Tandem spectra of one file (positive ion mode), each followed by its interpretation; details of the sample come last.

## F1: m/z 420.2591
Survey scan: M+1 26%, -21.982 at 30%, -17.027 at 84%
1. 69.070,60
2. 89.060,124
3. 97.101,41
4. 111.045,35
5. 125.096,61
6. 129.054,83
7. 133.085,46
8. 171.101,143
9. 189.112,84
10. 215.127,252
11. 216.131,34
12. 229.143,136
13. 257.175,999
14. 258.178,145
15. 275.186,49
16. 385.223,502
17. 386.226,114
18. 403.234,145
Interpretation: C20H38NO8+; most likely C20H34O8 as [M+NH4]+. No structure assigned. Retention 2.2 min. CE 20.
Ranked candidates for C20H34O8 [M+NH4]+: 21% CC(C)(COC(=O)CCCCCCCC(=O)O)COC(=O)CCCCC(=O)O (in silico); 79% none of these
Peak assignments: 69.070 C5H9+; 89.060 C4H9O2+; 97.101 C7H13+; 125.096 C8H13O+; 129.054 C6H9O3+; 133.085 C6H13O3+; 171.101 C9H15O3+; 189.112 C9H17O4+; 215.127 C11H19O4+; 229.143 C12H21O4+; 257.175 C14H25O4+; 275.186 C14H27O5+; 385.223 C20H33O7+; 403.234 C20H35O8+

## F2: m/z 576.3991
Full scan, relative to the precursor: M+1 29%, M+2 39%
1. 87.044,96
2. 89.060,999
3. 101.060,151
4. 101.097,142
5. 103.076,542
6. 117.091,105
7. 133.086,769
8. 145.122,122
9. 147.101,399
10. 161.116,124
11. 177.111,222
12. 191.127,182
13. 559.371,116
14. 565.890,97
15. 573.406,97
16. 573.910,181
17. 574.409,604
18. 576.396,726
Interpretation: C26H58NO12+; most likely C26H54O12 as [M+NH4]+. No structure assigned. Class: Organooxygen compounds. Retention 2.1 min. CE 20.
Ranked candidates for C26H54O12 [M+NH4]+: 7% CCCCOCCOCCOCCOCCOCCOCCOCCOCCOCCOCCOCCO; 3% CC(COCCOCCOCCOCCO)OCC(C)OCC(C)OCC(C)OCCOCCOCCO (in silico); 90% none of these
Peak assignments: 87.044 C4H7O2+; 89.060 C4H9O2+; 101.060 C5H9O2+; 101.097 C6H13O+; 103.076 C5H11O2+; 117.091 C6H13O2+; 133.086 C6H13O3+; 145.122 C8H17O2+; 147.101 C7H15O3+; 161.116 C8H17O3+; 177.111 C8H17O4+; 191.127 C9H19O4+; 559.371 C26H55O12+; 576.396 precursor

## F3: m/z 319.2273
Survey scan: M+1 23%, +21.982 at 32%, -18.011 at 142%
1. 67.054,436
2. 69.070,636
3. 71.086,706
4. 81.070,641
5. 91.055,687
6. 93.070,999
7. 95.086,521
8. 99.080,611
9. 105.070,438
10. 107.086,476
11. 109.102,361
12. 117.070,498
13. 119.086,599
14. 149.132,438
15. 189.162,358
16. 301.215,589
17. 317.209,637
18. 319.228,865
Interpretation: The ion is C20H31O3+. Retention 2.3 min. CE 20.
Peak assignments: 67.054 C5H7+; 69.070 C5H9+; 71.086 C5H11+; 81.070 C6H9+; 91.055 C7H7+; 93.070 C7H9+; 95.086 C7H11+; 99.080 C6H11O+; 105.070 C8H9+; 107.086 C8H11+; 109.102 C8H13+; 117.070 C9H9+; 119.086 C9H11+; 149.132 C11H17+; 189.162 C14H21+; 301.215 C20H29O2+; 319.228 precursor

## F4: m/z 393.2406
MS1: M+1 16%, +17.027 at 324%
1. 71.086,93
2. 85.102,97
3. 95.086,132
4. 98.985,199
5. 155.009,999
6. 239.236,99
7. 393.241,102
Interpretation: The ion is C19H38O6P+. Retention 1.5 min. CE 20.
Ranked candidates for C19H37O6P [M+H]+: 33% CPA(16:0/0:0), CCCCCCCCCCCCCCCC(=O)OCC1COP(=O)(O)O1; 67% none of these
Peak assignments: 71.086 C5H11+; 85.102 C6H13+; 95.086 C7H11+; 98.985 H4O4P+; 155.009 C3H8O5P+; 239.236 C16H31O+; 393.241 precursor

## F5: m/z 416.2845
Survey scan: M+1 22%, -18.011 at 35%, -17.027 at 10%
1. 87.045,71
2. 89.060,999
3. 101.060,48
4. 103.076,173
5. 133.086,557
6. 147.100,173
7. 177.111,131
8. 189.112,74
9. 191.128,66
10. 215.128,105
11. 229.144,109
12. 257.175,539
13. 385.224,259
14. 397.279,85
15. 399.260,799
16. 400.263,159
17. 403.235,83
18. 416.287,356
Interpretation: C18H42NO9+; most likely C18H38O9 as [M+NH4]+. No structure assigned. Class: Organooxygen compounds. Retention 2.4 min. CE 20.
Ranked candidates for C18H38O9 [M+NH4]+: 21% COCCOCCOCCOCCOCCOCCOCCOCCOC; 9% COCCOCCOCCOCCOCCOCCOCCOCCCO; 70% none of these
Peak assignments: 87.045 C4H7O2+; 89.060 C4H9O2+; 101.060 C5H9O2+; 103.076 C5H11O2+; 133.086 C6H13O3+; 147.100 C7H15O3+; 177.111 C8H17O4+; 189.112 C9H17O4+; 191.128 C9H19O4+; 215.128 C11H19O4+; 399.260 C18H39O9+; 416.287 precursor

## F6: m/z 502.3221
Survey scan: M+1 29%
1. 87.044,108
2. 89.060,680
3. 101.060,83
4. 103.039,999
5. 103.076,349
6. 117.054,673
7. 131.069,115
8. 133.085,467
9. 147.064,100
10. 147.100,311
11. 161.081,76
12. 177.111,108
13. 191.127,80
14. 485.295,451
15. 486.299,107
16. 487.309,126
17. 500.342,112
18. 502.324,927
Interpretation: C22H48NO11+; most likely C22H44O11 as [M+NH4]+. No structure assigned. Class: Carboxylic acids and derivatives. Retention 2.5 min. CE 20.
Ranked candidates for C22H44O11 [M+NH4]+: 27% COC(=O)COCCOCCOCCOCCOCCOCCOCCOCCOC(C)C; 11% CC(C)(C)OC(=O)COCCOCCOCCOCCOCCOCCOCCOCCO; 6% COCCOCCOCCOCCOCCOCCOCCOCCOCC(=O)OC(C)C (in silico); 56% none of these
Peak assignments: 87.044 C4H7O2+; 89.060 C4H9O2+; 101.060 C5H9O2+; 103.039 C4H7O3+; 103.076 C5H11O2+; 117.054 C5H9O3+; 131.069 C6H11O3+; 133.085 C6H13O3+; 147.064 C6H11O4+; 147.100 C7H15O3+; 161.081 C7H13O4+; 177.111 C8H17O4+; 191.127 C9H19O4+; 485.295 C22H45O11+; 502.324 precursor

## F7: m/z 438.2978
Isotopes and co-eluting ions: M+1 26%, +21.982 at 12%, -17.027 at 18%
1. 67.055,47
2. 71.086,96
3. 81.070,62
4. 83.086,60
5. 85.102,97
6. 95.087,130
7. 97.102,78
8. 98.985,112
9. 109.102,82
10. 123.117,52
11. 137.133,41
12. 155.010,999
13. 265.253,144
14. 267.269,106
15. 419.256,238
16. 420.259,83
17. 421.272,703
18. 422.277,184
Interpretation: The ion is C21H45NO6P+. Retention 1.4 min. CE 20.
Ranked candidates for C21H41O6P [M+NH4]+: 45% CPA(18:0/0:0), CCCCCCCCCCCCCCCCCC(=O)OCC1COP(=O)(O)O1; 3% CCCCCCCC=CCCCCCCCCC1OCC(COP(=O)(O)O)O1; 52% none of these
Peak assignments: 67.055 C5H7+; 71.086 C5H11+; 81.070 C6H9+; 83.086 C6H11+; 85.102 C6H13+; 95.087 C7H11+; 97.102 C7H13+; 98.985 H4O4P+; 109.102 C8H13+; 123.117 C9H15+; 137.133 C10H17+; 155.010 C3H8O5P+; 265.253 C18H33O+; 267.269 C18H35O+; 421.272 C21H42O6P+

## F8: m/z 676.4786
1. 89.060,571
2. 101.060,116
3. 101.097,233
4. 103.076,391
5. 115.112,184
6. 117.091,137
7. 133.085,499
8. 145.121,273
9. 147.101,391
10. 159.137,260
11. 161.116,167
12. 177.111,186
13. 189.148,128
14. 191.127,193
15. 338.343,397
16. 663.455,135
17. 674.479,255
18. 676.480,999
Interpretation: The ion is C32H70NO13+. Class: Organooxygen compounds. Retention 2.0 min. CE 20.
Peak assignments: 89.060 C4H9O2+; 101.060 C5H9O2+; 101.097 C6H13O+; 103.076 C5H11O2+; 115.112 C7H15O+; 117.091 C6H13O2+; 133.085 C6H13O3+; 145.121 C8H17O2+; 147.101 C7H15O3+; 159.137 C9H19O2+; 161.116 C8H17O3+; 177.111 C8H17O4+; 189.148 C10H21O3+; 191.127 C9H19O4+; 338.343 C22H44NO+; 676.480 precursor

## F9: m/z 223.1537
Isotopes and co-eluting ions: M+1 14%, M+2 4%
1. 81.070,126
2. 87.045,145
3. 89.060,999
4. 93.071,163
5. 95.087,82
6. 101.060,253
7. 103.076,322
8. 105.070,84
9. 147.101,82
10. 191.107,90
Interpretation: C10H23O5+; most likely C10H22O5 as [M+H]+. No structure assigned. Retention 2.4 min. CE 20.
Ranked candidates for C10H22O5 [M+H]+: 30% Tetraglyme, COCCOCCOCCOCCOC; 4% 1,2,3,4,5-pentamethoxypentane, COCC(OC)C(OC)C(COC)OC; 66% none of these
Peak assignments: 81.070 C6H9+; 87.045 C4H7O2+; 89.060 C4H9O2+; 93.071 C7H9+; 95.087 C7H11+; 101.060 C5H9O2+; 103.076 C5H11O2+; 105.070 C8H9+; 147.101 C7H15O3+

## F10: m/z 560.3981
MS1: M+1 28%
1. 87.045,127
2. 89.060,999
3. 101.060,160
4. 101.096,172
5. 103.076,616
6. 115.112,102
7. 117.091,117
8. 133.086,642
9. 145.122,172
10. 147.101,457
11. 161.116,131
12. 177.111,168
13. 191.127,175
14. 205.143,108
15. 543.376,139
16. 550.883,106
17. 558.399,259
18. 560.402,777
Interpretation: C26H58NO11+; most likely C26H54O11 as [M+NH4]+. No structure assigned. Class: Organooxygen compounds. Retention 2.1 min. CE 20.
Peak assignments: 87.045 C4H7O2+; 89.060 C4H9O2+; 101.060 C5H9O2+; 101.096 C6H13O+; 103.076 C5H11O2+; 115.112 C7H15O+; 117.091 C6H13O2+; 133.086 C6H13O3+; 145.122 C8H17O2+; 147.101 C7H15O3+; 161.116 C8H17O3+; 177.111 C8H17O4+; 191.127 C9H19O4+; 205.143 C10H21O4+; 543.376 C26H55O11+; 560.402 precursor

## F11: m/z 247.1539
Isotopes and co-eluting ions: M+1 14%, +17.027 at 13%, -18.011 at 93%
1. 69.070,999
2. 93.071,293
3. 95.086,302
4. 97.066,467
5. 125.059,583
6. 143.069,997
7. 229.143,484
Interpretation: C12H23O5+; most likely C12H22O5 as [M+H]+. No structure assigned. Class: Hydroxy acids and derivatives. Retention 2.4 min. CE 20.
Ranked candidates for C12H22O5 [M+H]+: 15% CC(C)(CO)COC(=O)CCCCCC(=O)O (in silico); 14% 7-(5-hydroxypentoxy)-7-oxoheptanoic acid, O=C(O)CCCCCC(=O)OCCCCCO; 71% none of these
Peak assignments: 69.070 C5H9+; 93.071 C7H9+; 95.086 C7H11+; 97.066 C6H9O+; 125.059 C7H9O2+; 143.069 C7H11O3+; 229.143 C12H21O4+

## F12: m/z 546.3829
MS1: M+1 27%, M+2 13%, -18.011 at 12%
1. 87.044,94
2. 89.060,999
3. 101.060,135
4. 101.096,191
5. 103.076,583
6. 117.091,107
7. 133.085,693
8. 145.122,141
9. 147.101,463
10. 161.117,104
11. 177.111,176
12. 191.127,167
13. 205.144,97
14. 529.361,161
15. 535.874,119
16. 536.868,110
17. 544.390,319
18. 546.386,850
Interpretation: C25H56NO11+; most likely C25H52O11 as [M+NH4]+. No structure assigned. Class: Organooxygen compounds. Retention 2.1 min. CE 20.
Peak assignments: 87.044 C4H7O2+; 89.060 C4H9O2+; 101.060 C5H9O2+; 101.096 C6H13O+; 103.076 C5H11O2+; 117.091 C6H13O2+; 133.085 C6H13O3+; 145.122 C8H17O2+; 147.101 C7H15O3+; 161.117 C8H17O3+; 177.111 C8H17O4+; 191.127 C9H19O4+; 205.144 C10H21O4+; 529.361 C25H53O11+; 546.386 precursor

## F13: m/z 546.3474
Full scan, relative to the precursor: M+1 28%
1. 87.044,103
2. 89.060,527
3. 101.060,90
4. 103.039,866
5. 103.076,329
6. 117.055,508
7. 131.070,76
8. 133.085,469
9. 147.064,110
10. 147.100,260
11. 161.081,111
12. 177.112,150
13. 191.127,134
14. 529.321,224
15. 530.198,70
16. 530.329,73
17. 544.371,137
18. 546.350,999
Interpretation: C24H52NO12+; most likely C24H48O12 as [M+NH4]+. No structure assigned. Class: Carboxylic acids and derivatives. Retention 2.5 min. CE 20.
Ranked candidates for C24H48O12 [M+NH4]+: 14% COC(=O)COCCOCCOCCOCCOCCOCCOCCOCCOCCOC(C)C; 8% CC(C)(C)OC(=O)COCCOCCOCCOCCOCCOCCOCCOCCOCCO; 4% COCCOCCOCCOCCOCCOCCOCCOCCOCCOCC(=O)OC(C)C (in silico); 74% none of these
Peak assignments: 87.044 C4H7O2+; 89.060 C4H9O2+; 101.060 C5H9O2+; 103.039 C4H7O3+; 103.076 C5H11O2+; 117.055 C5H9O3+; 131.070 C6H11O3+; 133.085 C6H13O3+; 147.064 C6H11O4+; 147.100 C7H15O3+; 161.081 C7H13O4+; 177.112 C8H17O4+; 191.127 C9H19O4+; 529.321 C24H49O12+; 546.350 precursor

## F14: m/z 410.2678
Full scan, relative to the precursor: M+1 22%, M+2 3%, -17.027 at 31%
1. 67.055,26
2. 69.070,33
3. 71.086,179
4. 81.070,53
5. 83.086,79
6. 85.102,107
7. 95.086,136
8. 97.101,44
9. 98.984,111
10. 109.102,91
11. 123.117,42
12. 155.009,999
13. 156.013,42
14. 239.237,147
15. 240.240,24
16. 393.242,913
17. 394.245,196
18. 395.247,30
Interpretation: The ion is C19H41NO6P+. Another ion of the same compound would help confirm this. Retention 1.5 min. CE 20.
Peak assignments: 71.086 C5H11+; 81.070 C6H9+; 83.086 C6H11+; 85.102 C6H13+; 95.086 C7H11+; 97.101 C7H13+; 98.984 H4O4P+; 109.102 C8H13+; 123.117 C9H15+; 155.009 C3H8O5P+; 239.237 C16H31O+; 393.242 C19H38O6P+

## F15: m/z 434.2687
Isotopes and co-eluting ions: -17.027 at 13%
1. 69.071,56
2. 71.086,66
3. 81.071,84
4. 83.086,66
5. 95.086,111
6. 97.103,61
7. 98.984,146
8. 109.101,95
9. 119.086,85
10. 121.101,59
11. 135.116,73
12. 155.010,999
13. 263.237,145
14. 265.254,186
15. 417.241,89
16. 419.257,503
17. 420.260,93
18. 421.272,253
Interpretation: The ion is C21H41NO6P+. Another ion of the same compound would help confirm this. Retention 1.4 min. CE 20.
Peak assignments: 69.071 C5H9+; 71.086 C5H11+; 81.071 C6H9+; 83.086 C6H11+; 95.086 C7H11+; 97.103 C7H13+; 98.984 H4O4P+; 109.101 C8H13+; 119.086 C9H11+; 121.101 C9H13+; 135.116 C10H15+; 155.010 C3H8O5P+; 263.237 C18H31O+; 265.254 C18H33O+; 417.241 C21H38O6P+

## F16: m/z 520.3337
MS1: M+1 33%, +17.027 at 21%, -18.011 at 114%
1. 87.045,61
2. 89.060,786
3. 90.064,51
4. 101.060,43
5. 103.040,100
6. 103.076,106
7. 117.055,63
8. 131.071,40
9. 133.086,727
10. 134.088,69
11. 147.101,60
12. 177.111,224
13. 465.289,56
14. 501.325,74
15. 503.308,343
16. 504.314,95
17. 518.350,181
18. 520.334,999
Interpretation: [M+NH4]+ of C22H46O12: undecaethylene glycol, OCCOCCOCCOCCOCCOCCOCCOCCOCCOCCOCCO. Retention 2.5 min. CE 20.
Ranked candidates for C22H46O12 [M+NH4]+: 92% undecaethylene glycol, OCCOCCOCCOCCOCCOCCOCCOCCOCCOCCOCCO; 8% none of these
Peak assignments: 87.045 C4H7O2+; 89.060 C4H9O2+ (piece *CCOCCO); 101.060 C5H9O2+; 103.040 C4H7O3+; 103.076 C5H11O2+; 117.055 C5H9O3+; 131.071 C6H11O3+; 133.086 C6H13O3+ (piece *CCOCCOCCO); 147.101 C7H15O3+; 177.111 C8H17O4+ (piece *CCOCCOCCOCCO); 503.308 C22H47O12+; 520.334 precursor

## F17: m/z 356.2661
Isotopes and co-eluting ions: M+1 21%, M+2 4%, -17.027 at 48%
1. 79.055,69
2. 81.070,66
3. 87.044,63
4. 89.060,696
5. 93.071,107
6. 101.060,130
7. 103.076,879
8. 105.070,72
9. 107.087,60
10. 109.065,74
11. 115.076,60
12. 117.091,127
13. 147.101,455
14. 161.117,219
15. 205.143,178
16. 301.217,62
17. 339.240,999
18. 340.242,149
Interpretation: C16H38NO7+; most likely C16H34O7 as [M+NH4]+. No structure assigned. Class: Organooxygen compounds. Retention 2.2 min. CE 20.
Ranked candidates for C16H34O7 [M+NH4]+: 7% OCCCOCCCOCCCOCCCOCCOCCO (in silico); 4% CC(O)COC(C)COC(C)COC(C)COCCOCCO; 89% none of these
Peak assignments: 79.055 C6H7+; 81.070 C6H9+; 87.044 C4H7O2+; 89.060 C4H9O2+; 93.071 C7H9+; 101.060 C5H9O2+; 103.076 C5H11O2+; 105.070 C8H9+; 107.087 C8H11+; 109.065 C7H9O+; 115.076 C6H11O2+; 117.091 C6H13O2+; 147.101 C7H15O3+; 161.117 C8H17O3+; 339.240 C16H35O7+

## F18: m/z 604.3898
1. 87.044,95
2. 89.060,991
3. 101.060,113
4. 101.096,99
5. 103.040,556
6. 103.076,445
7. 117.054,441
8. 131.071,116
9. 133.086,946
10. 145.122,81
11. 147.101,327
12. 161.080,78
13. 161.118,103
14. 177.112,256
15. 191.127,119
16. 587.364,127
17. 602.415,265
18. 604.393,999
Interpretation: C27H58NO13+; most likely C27H54O13 as [M+NH4]+. No structure assigned. Retention 2.4 min. CE 20.
Ranked candidates for C27H54O13 [M+NH4]+: 10% COCCOCCOCCOCCOCCOCCOCCOCCOCCOCCOCC(=O)OC(C)(C)C; 90% none of these
Peak assignments: 87.044 C4H7O2+; 89.060 C4H9O2+; 101.060 C5H9O2+; 101.096 C6H13O+; 103.040 C4H7O3+; 103.076 C5H11O2+; 117.054 C5H9O3+; 131.071 C6H11O3+; 133.086 C6H13O3+; 145.122 C8H17O2+; 147.101 C7H15O3+; 161.080 C7H13O4+; 161.118 C8H17O3+; 177.112 C8H17O4+; 191.127 C9H19O4+; 587.364 C27H55O13+; 604.393 precursor

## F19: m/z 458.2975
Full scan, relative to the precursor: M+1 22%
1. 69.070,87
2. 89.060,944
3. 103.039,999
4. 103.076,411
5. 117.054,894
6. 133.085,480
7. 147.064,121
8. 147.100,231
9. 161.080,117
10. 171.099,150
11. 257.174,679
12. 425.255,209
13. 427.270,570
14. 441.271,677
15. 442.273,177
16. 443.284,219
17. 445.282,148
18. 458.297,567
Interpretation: C20H44NO10+; most likely C20H40O10 as [M+NH4]+. No structure assigned. Retention 2.5 min. CE 20.
Ranked candidates for C20H40O10 [M+NH4]+: 16% COC(=O)COCCOCCOCCOCCOCCOCCOCCOC(C)C; 12% CC(C)(C)OC(=O)COCCOCCOCCOCCOCCOCCOCCO; 72% none of these
Peak assignments: 69.070 C5H9+; 89.060 C4H9O2+; 103.039 C4H7O3+; 103.076 C5H11O2+; 117.054 C5H9O3+; 133.085 C6H13O3+; 147.064 C6H11O4+; 147.100 C7H15O3+; 161.080 C7H13O4+; 441.271 C20H41O10+; 458.297 precursor

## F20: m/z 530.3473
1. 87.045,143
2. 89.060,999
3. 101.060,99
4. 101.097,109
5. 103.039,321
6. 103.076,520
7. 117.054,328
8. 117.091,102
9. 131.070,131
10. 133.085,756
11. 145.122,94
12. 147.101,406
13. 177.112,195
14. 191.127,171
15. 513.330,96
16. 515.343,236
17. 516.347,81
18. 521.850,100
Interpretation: C24H52NO11+; most likely C24H48O11 as [M+NH4]+. No structure assigned. Retention 2.3 min. CE 20.
Ranked candidates for C24H48O11 [M+NH4]+: 16% CCCCOCCOCCOCCOCCOCCOCCOCCOCCOCCC(=O)OC; 7% COCCOCCOCCOCCOCCOCCOCCOCCOCCC(=O)OC(C)(C)C; 77% none of these
Peak assignments: 87.045 C4H7O2+; 89.060 C4H9O2+; 101.060 C5H9O2+; 101.097 C6H13O+; 103.039 C4H7O3+; 103.076 C5H11O2+; 117.054 C5H9O3+; 117.091 C6H13O2+; 131.070 C6H11O3+; 133.085 C6H13O3+; 145.122 C8H17O2+; 147.101 C7H15O3+; 177.112 C8H17O4+; 191.127 C9H19O4+; 513.330 C24H49O11+

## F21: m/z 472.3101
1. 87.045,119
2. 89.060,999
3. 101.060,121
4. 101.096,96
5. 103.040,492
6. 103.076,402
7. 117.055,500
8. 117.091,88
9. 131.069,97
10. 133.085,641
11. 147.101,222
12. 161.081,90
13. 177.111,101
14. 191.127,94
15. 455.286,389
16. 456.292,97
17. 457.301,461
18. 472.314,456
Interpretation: C21H46NO10+; most likely C21H42O10 as [M+NH4]+. No structure assigned. Class: Carboxylic acids and derivatives. Retention 2.4 min. CE 20.
Ranked candidates for C21H42O10 [M+NH4]+: 47% CCCCOCCOCCOCCOCCOCCOCCOCCOCC(=O)OC; 4% CC(C)(C)OC(=O)CCOCCOCCOCCOCCOCCOCCOCCO; 49% none of these
Peak assignments: 87.045 C4H7O2+; 89.060 C4H9O2+; 101.060 C5H9O2+; 101.096 C6H13O+; 103.040 C4H7O3+; 103.076 C5H11O2+; 117.055 C5H9O3+; 117.091 C6H13O2+; 131.069 C6H11O3+; 133.085 C6H13O3+; 147.101 C7H15O3+; 161.081 C7H13O4+; 177.111 C8H17O4+; 191.127 C9H19O4+; 455.286 C21H43O10+; 472.314 precursor

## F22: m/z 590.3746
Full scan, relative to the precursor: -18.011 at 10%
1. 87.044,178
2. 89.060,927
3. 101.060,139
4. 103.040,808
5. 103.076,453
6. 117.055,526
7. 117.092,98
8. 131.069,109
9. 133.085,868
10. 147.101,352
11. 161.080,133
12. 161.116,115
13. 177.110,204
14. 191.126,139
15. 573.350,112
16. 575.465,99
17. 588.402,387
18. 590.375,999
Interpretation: C26H56NO13+; most likely C26H52O13 as [M+NH4]+. No structure assigned. Class: Carboxylic acids and derivatives. Retention 2.5 min. CE 20.
Ranked candidates for C26H52O13 [M+NH4]+: 7% COC(=O)COCCOCCOCCOCCOCCOCCOCCOCCOCCOCCOC(C)C; 5% CC(C)(C)OC(=O)COCCOCCOCCOCCOCCOCCOCCOCCOCCOCCO; 88% none of these
Peak assignments: 87.044 C4H7O2+; 89.060 C4H9O2+; 101.060 C5H9O2+; 103.040 C4H7O3+; 103.076 C5H11O2+; 117.055 C5H9O3+; 117.092 C6H13O2+; 131.069 C6H11O3+; 133.085 C6H13O3+; 147.101 C7H15O3+; 161.080 C7H13O4+; 161.116 C8H17O3+; 177.110 C8H17O4+; 191.126 C9H19O4+; 573.350 C26H53O13+; 590.375 precursor

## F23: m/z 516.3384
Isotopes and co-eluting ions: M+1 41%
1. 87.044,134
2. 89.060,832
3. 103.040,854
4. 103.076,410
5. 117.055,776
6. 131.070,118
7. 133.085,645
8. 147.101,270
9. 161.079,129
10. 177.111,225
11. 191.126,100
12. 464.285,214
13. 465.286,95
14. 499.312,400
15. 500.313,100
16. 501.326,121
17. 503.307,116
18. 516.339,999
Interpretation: The ion is C23H50NO11+. Retention 2.5 min. CE 20.
Peak assignments: 87.044 C4H7O2+; 89.060 C4H9O2+; 103.040 C4H7O3+; 103.076 C5H11O2+; 117.055 C5H9O3+; 131.070 C6H11O3+; 133.085 C6H13O3+; 147.101 C7H15O3+; 177.111 C8H17O4+; 191.126 C9H19O4+; 464.285 C22H42NO9+; 499.312 C23H47O11+; 516.339 precursor

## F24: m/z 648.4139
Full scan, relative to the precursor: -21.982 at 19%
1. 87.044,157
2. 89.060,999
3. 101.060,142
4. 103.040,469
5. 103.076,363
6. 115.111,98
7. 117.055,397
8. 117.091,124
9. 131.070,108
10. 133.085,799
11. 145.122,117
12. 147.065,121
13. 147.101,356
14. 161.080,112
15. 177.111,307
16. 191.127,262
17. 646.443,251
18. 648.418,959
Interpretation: C29H62NO14+; most likely C29H58O14 as [M+NH4]+. No structure assigned. Retention 2.5 min. CE 20.
Ranked candidates for C29H58O14 [M+NH4]+: 34% COCCOCCOCCOCCOCCOCCOCCOCCOCCOCCOCCOCC(=O)OC(C)(C)C; 10% COC(=O)CCOCCOCCOCCOCCOCCOCCOCCOCCOCCOCCOCCOC(C)C; 56% none of these
Peak assignments: 87.044 C4H7O2+; 89.060 C4H9O2+; 101.060 C5H9O2+; 103.040 C4H7O3+; 103.076 C5H11O2+; 115.111 C7H15O+; 117.055 C5H9O3+; 117.091 C6H13O2+; 131.070 C6H11O3+; 133.085 C6H13O3+; 145.122 C8H17O2+; 147.065 C6H11O4+; 147.101 C7H15O3+; 161.080 C7H13O4+; 177.111 C8H17O4+; 191.127 C9H19O4+; 648.418 precursor

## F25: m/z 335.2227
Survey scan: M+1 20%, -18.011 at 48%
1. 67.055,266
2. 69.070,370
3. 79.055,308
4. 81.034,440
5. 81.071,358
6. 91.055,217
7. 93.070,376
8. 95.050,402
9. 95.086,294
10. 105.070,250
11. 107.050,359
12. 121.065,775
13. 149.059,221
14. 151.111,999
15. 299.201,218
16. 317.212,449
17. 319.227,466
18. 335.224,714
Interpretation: The ion is C20H31O4+. Retention 2.3 min. CE 20.
Peak assignments: 67.055 C5H7+; 69.070 C5H9+; 79.055 C6H7+; 81.034 C5H5O+; 81.071 C6H9+; 91.055 C7H7+; 93.070 C7H9+; 95.050 C6H7O+; 95.086 C7H11+; 105.070 C8H9+; 107.050 C7H7O+; 121.065 C8H9O+; 149.059 C9H9O2+; 151.111 C10H15O+; 299.201 C20H27O2+; 317.212 C20H29O3+; 335.224 precursor

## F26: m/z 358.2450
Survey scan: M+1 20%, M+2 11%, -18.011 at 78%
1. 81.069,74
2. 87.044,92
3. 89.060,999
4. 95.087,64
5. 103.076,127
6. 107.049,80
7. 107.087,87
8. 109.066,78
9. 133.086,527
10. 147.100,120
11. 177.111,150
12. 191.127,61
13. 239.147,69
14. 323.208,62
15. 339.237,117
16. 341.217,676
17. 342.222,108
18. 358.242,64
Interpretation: C15H36NO8+; most likely C15H32O8 as [M+NH4]+. No structure assigned. Class: Organooxygen compounds. Retention 2.5 min. CE 20.
Ranked candidates for C15H32O8 [M+NH4]+: 30% COCCOCCOCCOCCOCCOCCOCCO; 19% OCCCOCCOCCOCCOCCOCCOCCO; 17% CC(O)COCCOCCOCCOCCOCCOCCO; 3% CC(CO)OCCOCCOCCOCCOCCOCCO (in silico); 31% none of these
Peak assignments: 81.069 C6H9+; 87.044 C4H7O2+; 89.060 C4H9O2+; 95.087 C7H11+; 103.076 C5H11O2+; 107.049 C7H7O+; 107.087 C8H11+; 109.066 C7H9O+; 133.086 C6H13O3+; 147.100 C7H15O3+; 177.111 C8H17O4+; 191.127 C9H19O4+; 239.147 C10H23O6+; 323.208 C15H31O7+; 341.217 C15H33O8+; 358.242 precursor

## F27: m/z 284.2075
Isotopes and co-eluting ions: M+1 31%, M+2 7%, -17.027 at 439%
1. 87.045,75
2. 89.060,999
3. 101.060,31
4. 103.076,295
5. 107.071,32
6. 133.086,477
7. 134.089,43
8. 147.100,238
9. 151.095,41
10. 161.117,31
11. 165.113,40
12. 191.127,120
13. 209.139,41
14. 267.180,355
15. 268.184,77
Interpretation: C12H30NO6+; most likely C12H26O6 as [M+NH4]+. No structure assigned. Class: Organooxygen compounds. Retention 2.4 min. CE 20.
Ranked candidates for C12H26O6 [M+NH4]+: 5% CC(CO)OCC(C)OCCOCCOCCO (in silico); 5% CC(O)COC(C)COCCOCCOCCO (in silico); 3% COCCOCCOCCOCCOC(C)CO; 87% none of these
Peak assignments: 87.045 C4H7O2+; 89.060 C4H9O2+; 103.076 C5H11O2+; 133.086 C6H13O3+; 147.100 C7H15O3+; 151.095 C6H15O4+; 191.127 C9H19O4+; 209.139 C9H21O5+; 267.180 C12H27O6+

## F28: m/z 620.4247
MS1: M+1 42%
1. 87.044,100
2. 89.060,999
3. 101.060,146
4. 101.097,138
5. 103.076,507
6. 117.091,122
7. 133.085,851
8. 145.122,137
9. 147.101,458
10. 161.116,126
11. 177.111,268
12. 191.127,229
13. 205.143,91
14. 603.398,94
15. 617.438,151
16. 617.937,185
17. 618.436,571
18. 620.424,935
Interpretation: C28H62NO13+; most likely C28H58O13 as [M+NH4]+. No structure assigned. Class: Organooxygen compounds. Retention 2.2 min. CE 20.
Peak assignments: 87.044 C4H7O2+; 89.060 C4H9O2+; 101.060 C5H9O2+; 101.097 C6H13O+; 103.076 C5H11O2+; 117.091 C6H13O2+; 133.085 C6H13O3+; 145.122 C8H17O2+; 147.101 C7H15O3+; 161.116 C8H17O3+; 177.111 C8H17O4+; 191.127 C9H19O4+; 205.143 C10H21O4+; 603.398 C28H59O13+; 620.424 precursor

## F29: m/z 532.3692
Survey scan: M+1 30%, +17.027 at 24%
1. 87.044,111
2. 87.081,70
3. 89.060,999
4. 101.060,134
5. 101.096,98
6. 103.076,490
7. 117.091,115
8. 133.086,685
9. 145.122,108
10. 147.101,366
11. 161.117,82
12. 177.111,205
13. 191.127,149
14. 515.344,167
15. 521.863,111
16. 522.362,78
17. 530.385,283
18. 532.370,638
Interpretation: C24H54NO11+; most likely C24H50O11 as [M+NH4]+. No structure assigned. Class: Organooxygen compounds. Retention 2.1 min. CE 20.
Ranked candidates for C24H50O11 [M+NH4]+: 11% COCCOCCOCCOCCOCCOCCOCCOCCOCCOCCOC(C)C; 89% none of these
Peak assignments: 87.044 C4H7O2+; 87.081 C5H11O+; 89.060 C4H9O2+; 101.060 C5H9O2+; 101.096 C6H13O+; 103.076 C5H11O2+; 117.091 C6H13O2+; 133.086 C6H13O3+; 145.122 C8H17O2+; 147.101 C7H15O3+; 161.117 C8H17O3+; 177.111 C8H17O4+; 191.127 C9H19O4+; 515.344 C24H51O11+; 532.370 precursor

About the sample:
Organism: Homo sapiens
Instrument: Bruker Impact II QqTOF
Method: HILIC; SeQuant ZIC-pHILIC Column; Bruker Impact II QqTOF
Clinical group: compensated NAFLD-related cirrhosis
Material: serum
This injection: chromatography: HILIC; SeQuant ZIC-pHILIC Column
Dataset: Cirrhosis-related metabolomics study
